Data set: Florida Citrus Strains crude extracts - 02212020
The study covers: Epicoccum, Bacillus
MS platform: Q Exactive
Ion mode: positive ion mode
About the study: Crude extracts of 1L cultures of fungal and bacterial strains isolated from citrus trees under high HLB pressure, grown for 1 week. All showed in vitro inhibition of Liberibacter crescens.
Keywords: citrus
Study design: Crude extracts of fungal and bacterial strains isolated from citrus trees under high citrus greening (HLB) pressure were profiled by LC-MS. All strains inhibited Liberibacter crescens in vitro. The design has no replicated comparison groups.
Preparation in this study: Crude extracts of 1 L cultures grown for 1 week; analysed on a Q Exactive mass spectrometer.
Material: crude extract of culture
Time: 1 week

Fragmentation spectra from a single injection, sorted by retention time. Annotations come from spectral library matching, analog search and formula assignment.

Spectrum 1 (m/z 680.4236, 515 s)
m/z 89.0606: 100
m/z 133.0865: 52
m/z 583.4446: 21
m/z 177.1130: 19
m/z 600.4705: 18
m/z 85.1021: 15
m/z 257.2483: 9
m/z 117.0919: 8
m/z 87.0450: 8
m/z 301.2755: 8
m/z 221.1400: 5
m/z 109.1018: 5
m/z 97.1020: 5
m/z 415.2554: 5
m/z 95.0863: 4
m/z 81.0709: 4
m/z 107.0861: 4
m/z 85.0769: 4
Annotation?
C30H66NO13S+; most likely C30H62O13S as [M+NH4]+. No structure assigned.
Chance of each structure for C30H62O13S [M+NH4]+: 57% CCCCCCCCCCCCOCCOCCOCCOCCOCCOCCOCCOCCOCCOS(=O)(=O)O | 43% none of these

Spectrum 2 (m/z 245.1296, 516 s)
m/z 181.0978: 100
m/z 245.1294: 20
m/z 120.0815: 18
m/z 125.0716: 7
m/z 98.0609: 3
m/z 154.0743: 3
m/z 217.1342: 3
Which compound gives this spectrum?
Ion formula C14H17N2O2+; adduct and structure open.

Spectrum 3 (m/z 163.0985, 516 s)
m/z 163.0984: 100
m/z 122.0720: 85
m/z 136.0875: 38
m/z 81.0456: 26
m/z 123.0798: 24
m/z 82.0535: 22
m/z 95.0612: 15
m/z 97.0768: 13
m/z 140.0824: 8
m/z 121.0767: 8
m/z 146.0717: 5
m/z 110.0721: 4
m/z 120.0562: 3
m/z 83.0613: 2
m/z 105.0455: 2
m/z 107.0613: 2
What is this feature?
Peaks explained: 136.0875 C7H10N3+, 122.0720 C6H8N3+. Ion formula C8H11N4+; adduct and structure open.

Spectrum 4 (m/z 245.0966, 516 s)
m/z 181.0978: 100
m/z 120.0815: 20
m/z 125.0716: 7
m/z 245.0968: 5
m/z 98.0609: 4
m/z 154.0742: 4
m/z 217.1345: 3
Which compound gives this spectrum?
Assigned ions: 181.0978 C9H13N2O2+, 125.0716 C6H9N2O+, 120.0815 C8H10N+. C10H17N2O3S+; most likely C10H16N2O3S as [M+H]+. No structure assigned.
Chance of each structure for C10H16N2O3S [M+H]+: 40% Cyclo(L-Pro-OMet), C[S+]([O-])CCC1NC(=O)C2CCCN2C1=O | 60% none of these

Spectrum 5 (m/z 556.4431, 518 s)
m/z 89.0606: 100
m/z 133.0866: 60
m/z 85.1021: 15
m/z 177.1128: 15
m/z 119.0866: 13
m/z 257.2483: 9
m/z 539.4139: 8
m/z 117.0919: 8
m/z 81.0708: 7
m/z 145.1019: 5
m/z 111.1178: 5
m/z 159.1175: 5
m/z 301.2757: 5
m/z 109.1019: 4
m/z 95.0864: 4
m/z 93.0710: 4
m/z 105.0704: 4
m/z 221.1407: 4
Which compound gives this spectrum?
Ion formula C28H62NO9+; adduct and structure open.

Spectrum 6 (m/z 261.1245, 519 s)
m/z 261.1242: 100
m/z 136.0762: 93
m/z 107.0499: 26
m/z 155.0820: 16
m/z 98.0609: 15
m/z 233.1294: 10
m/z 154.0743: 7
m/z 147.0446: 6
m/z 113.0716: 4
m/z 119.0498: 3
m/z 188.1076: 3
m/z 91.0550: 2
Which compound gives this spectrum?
Fragments: 155.0820 C7H11N2O2+, 136.0762 C8H10NO+, 107.0499 C7H7O+, 98.0609 C5H8NO+. C14H16N2O3, seen as [M+H]+. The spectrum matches cyclo(tyrosyl-prolyl), N1=C(O)C2CCCN2C(=O)C1Cc1ccc(O)cc1 (MSI level 2).

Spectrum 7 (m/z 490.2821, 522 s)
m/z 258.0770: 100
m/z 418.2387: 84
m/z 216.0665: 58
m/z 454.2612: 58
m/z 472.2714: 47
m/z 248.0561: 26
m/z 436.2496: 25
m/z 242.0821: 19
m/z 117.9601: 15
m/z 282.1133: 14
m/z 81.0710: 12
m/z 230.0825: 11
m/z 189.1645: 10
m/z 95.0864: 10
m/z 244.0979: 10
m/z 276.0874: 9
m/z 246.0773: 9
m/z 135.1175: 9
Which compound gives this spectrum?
Main product ions: 454.2612 C27H36NO5+, 418.2387 C27H32NO3+, 258.0770 C14H12NO4+, 216.0665 C12H10NO3+. Ion formula C27H40NO7+; adduct and structure open.

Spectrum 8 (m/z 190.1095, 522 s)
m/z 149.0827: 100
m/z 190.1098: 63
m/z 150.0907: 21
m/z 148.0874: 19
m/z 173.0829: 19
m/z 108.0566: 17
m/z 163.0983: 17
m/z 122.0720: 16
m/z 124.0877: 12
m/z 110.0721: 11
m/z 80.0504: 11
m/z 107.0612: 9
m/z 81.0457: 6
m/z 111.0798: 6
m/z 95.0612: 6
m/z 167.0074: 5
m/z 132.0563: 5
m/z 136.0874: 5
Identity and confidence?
Ion formula C9H12N5+; adduct and structure open.

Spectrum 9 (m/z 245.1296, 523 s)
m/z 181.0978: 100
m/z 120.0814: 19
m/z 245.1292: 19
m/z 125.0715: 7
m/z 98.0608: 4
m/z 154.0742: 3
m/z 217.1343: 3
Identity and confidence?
Ion formula C14H17N2O2+; adduct and structure open.

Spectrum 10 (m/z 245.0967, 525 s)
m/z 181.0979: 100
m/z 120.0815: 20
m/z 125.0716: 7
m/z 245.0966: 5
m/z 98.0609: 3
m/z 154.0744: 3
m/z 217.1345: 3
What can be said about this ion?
C10H17N2O3S+; most likely C10H16N2O3S as [M+H]+. No structure assigned.
Chance of each structure for C10H16N2O3S [M+H]+: 40% Cyclo(L-Pro-OMet), C[S+]([O-])CCC1NC(=O)C2CCCN2C1=O | 60% none of these

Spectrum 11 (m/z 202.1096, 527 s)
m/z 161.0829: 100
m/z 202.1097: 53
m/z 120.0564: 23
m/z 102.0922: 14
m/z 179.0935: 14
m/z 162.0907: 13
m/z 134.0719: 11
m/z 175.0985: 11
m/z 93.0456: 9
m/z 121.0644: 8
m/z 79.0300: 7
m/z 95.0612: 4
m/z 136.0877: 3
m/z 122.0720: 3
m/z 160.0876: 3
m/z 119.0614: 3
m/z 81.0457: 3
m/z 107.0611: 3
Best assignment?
Ion formula C10H12N5+; adduct and structure open.

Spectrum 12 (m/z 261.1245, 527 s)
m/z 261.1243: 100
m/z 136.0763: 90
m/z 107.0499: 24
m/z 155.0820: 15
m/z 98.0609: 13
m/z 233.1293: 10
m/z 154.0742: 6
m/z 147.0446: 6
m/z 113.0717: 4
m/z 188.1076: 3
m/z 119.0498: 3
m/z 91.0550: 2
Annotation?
Level 2: cyclo(tyrosyl-prolyl) | C14H16N2O3 | [M+H]+ | O=C1C(Cc2ccc(O)cc2)N=C(O)C2CCCN12

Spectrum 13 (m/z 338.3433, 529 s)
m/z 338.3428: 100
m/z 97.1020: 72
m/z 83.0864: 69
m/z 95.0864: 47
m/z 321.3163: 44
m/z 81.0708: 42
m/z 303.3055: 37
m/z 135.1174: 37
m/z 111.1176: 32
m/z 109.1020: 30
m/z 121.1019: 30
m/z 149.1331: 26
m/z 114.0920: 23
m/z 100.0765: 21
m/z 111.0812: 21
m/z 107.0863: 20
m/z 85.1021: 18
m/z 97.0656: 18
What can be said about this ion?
Fragment formulas: 321.3163 C22H41O+, 303.3055 C22H39+, 97.1020 C7H13+, 95.0864 C7H11+, 83.0864 C6H11+, 81.0708 C6H9+. Ion formula C22H44NO+; adduct and structure open. May be an in-source fragment.

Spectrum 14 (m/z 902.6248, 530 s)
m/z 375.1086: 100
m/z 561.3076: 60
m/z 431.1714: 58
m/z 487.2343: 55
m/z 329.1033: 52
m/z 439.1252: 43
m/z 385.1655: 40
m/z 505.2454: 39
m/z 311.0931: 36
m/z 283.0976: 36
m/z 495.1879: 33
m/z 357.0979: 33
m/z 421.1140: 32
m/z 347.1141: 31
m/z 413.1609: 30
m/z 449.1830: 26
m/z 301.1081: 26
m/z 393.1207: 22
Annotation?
Unknown.

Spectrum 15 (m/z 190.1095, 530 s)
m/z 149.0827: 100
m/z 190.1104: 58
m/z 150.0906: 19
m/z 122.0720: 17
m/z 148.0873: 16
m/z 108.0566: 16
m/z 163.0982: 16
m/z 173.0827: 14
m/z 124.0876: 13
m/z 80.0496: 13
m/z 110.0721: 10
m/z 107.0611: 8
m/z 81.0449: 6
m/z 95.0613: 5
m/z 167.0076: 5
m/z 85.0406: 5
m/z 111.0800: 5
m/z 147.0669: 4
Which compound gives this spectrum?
Ion formula C9H12N5+; adduct and structure open.

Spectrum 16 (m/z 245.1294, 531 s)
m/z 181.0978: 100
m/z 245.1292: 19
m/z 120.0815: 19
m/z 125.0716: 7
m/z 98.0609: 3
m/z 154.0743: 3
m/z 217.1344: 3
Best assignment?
Fragment formulas: 181.0978 C9H13N2O2+, 120.0815 C8H10N+. Ion formula C14H17N2O2+; adduct and structure open.

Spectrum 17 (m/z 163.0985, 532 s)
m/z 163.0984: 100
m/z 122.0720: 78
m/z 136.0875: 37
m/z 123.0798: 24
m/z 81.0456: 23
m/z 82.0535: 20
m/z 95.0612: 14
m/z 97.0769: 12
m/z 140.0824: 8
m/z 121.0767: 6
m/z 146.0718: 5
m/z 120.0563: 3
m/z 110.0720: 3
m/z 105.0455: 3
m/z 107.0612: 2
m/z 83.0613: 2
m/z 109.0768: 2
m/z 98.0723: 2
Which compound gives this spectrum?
Ion formula C8H11N4+; adduct and structure open.

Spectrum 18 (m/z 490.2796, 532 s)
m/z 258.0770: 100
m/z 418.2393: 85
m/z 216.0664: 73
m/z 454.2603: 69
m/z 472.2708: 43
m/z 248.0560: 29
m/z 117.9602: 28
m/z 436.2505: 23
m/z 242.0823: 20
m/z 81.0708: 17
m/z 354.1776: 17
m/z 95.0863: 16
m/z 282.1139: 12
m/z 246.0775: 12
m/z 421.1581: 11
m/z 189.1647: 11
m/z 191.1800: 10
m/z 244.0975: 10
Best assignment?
C27H40NO7+; most likely C27H39NO7 as [M+H]+. No structure assigned.

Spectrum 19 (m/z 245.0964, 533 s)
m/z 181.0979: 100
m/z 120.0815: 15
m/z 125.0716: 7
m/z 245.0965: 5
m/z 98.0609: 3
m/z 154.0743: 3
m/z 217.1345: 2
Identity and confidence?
C10H17N2O3S+; most likely C10H16N2O3S as [M+H]+. No structure assigned.
Chance of each structure for C10H16N2O3S [M+H]+: 40% Cyclo(L-Pro-OMet), C[S+]([O-])CCC1NC(=O)C2CCCN2C1=O | 60% none of these

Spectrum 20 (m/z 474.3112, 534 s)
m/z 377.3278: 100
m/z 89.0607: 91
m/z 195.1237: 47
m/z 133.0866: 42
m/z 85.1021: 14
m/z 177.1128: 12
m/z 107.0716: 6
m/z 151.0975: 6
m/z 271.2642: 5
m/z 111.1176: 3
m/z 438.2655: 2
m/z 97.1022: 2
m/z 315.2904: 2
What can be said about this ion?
Peaks explained: 377.3278 C21H45O5+, 89.0607 C4H9O2+. C21H48NO8S+; most likely C21H44O8S as [M+NH4]+. No structure assigned.
Chance of each structure for C21H44O8S [M+NH4]+: 60% CCCCCCCCCCCCCOCCOCCOCCOCCOS(=O)(=O)O | 40% none of these

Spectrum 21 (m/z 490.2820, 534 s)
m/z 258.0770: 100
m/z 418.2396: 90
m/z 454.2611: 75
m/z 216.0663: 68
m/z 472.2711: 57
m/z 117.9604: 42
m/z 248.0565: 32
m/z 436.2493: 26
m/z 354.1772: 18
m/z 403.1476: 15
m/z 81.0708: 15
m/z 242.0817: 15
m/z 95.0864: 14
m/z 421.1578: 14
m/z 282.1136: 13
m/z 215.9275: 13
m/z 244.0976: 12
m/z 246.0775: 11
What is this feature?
Fragments: 454.2611 C27H36NO5+, 418.2396 C27H32NO3+, 258.0770 C14H12NO4+. C27H40NO7+; most likely C27H39NO7 as [M+H]+. No structure assigned.

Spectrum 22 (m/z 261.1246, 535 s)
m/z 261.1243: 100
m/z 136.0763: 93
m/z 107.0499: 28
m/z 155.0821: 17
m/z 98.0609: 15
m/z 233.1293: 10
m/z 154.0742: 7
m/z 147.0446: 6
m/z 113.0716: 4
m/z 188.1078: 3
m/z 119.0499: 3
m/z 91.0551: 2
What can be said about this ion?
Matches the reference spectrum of cyclo(tyrosyl-prolyl). Formula C14H16N2O3, ion [M+H]+, structure O=C1C(Cc2ccc(O)cc2)N=C(O)C2CCCN12.

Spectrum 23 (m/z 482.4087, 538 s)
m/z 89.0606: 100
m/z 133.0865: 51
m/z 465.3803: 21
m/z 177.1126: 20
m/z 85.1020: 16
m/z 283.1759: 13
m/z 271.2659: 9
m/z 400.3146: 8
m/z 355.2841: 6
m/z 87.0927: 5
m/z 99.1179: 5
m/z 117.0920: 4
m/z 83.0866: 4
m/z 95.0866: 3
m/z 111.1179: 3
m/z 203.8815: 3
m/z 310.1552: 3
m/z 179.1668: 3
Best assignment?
Fragments: 465.3803 C25H53O7+, 283.1759 C12H27O7+, 85.1020 C6H13+. C25H56NO7+; most likely C25H52O7 as [M+NH4]+. No structure assigned.
Chance of each structure for C25H52O7 [M+NH4]+: 30% CCCCCCCCCCCCCOCCOCCOCCOCCOCCOCCO | 9% CC(C)CCCCCCCCCCOCCOCCOCCOCCOCCOCCO | 61% none of these

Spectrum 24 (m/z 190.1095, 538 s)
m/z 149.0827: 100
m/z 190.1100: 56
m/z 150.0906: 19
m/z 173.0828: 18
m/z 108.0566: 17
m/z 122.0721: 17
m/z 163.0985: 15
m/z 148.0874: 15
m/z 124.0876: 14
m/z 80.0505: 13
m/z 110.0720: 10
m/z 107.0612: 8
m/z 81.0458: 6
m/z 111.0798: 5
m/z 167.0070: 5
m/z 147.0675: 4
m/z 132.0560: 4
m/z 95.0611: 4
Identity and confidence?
Peaks explained: 173.0828 C9H9N4+, 149.0827 C7H9N4+. Ion formula C9H12N5+; adduct and structure open.

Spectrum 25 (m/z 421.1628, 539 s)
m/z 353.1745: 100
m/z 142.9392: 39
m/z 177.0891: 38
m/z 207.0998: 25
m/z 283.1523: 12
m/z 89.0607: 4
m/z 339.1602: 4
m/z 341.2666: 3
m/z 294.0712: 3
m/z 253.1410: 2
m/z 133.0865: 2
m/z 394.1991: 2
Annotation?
No confident match or formula.

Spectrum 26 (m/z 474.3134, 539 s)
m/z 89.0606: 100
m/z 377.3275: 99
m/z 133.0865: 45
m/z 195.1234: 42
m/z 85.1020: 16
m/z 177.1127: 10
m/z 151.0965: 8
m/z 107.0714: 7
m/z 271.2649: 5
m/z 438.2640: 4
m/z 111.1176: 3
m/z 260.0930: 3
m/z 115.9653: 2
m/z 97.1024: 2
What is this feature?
Fragments: 377.3275 C21H45O5+, 133.0865 C6H13O3+, 89.0606 C4H9O2+. C21H48NO8S+; most likely C21H44O8S as [M+NH4]+. No structure assigned.
Chance of each structure for C21H44O8S [M+NH4]+: 60% CCCCCCCCCCCCCOCCOCCOCCOCCOS(=O)(=O)O | 40% none of these

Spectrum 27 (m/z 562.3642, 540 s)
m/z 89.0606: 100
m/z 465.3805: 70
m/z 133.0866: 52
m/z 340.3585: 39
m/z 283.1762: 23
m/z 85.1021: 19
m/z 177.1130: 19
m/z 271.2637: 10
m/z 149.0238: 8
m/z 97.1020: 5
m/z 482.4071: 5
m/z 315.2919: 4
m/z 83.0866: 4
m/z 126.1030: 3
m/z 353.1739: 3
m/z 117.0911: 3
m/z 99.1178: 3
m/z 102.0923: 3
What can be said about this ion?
Ion formula C25H56NO10S+; adduct and structure open.

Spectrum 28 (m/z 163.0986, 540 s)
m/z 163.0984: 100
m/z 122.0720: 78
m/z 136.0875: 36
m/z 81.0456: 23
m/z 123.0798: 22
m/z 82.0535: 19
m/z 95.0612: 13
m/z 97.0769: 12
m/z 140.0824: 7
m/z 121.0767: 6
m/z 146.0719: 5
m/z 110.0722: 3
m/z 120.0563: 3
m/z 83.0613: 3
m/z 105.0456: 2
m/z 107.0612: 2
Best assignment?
Ion formula C8H11N4+; adduct and structure open.

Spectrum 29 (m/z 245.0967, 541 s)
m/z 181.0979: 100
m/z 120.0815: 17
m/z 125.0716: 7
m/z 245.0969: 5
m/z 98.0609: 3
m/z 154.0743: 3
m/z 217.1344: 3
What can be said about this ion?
C10H17N2O3S+; most likely C10H16N2O3S as [M+H]+. No structure assigned.
Chance of each structure for C10H16N2O3S [M+H]+: 40% Cyclo(L-Pro-OMet), C[S+]([O-])CCC1NC(=O)C2CCCN2C1=O | 60% none of these
